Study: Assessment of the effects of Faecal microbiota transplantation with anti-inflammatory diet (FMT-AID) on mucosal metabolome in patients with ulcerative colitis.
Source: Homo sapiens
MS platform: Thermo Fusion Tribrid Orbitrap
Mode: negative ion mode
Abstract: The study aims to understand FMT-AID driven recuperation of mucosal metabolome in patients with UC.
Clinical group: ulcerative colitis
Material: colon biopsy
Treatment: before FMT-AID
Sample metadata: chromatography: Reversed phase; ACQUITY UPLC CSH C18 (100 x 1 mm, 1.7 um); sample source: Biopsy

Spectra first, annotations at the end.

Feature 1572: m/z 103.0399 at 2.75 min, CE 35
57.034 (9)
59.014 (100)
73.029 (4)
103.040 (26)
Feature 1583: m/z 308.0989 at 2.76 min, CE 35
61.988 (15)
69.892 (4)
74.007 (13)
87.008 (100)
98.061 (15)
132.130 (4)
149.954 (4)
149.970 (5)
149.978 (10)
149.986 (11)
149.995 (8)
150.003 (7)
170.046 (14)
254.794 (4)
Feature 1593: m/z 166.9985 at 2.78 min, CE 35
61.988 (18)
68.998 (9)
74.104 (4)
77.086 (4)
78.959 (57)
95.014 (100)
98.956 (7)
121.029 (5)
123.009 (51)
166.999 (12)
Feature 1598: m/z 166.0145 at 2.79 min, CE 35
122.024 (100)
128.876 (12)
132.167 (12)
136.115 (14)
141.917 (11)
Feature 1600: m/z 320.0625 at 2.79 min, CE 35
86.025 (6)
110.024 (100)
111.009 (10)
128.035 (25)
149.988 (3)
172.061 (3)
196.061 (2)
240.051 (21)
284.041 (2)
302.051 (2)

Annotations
1572 (103.0399): The ion is C4H7O3-.
1583 (308.0989): The ion is C11H18NO9-.
1593 (166.9985): The ion is C7H3O5-.
1598 (166.0145): Ion C7H4NO4-, likely [M-H]- of C7H5NO4; structure open.
Candidates for C7H5NO4 [M-H]-, with the chance of each: 4-Nitrobenzoic acid, O=C(O)c1ccc([N+](=O)[O-])cc1 0.36; Lutidinic acid, O=C(O)c1ccnc(C(=O)O)c1 0.06; Cinchomeronic acid, O=C(O)c1ccncc1C(=O)O 0.05; something else 0.53
1600 (320.0625): Ion C11H14NO10-, likely [M-H]- of C11H15NO10; structure open.
Candidates for C11H15NO10 [M-H]-, with the chance of each: O=C(O)CCC(NC(=O)CC(O)(CC(=O)O)C(=O)O)C(=O)O 0.47; O=C(O)CCC(NC(=O)C(O)(CC(=O)O)CC(=O)O)C(=O)O 0.30; something else 0.23
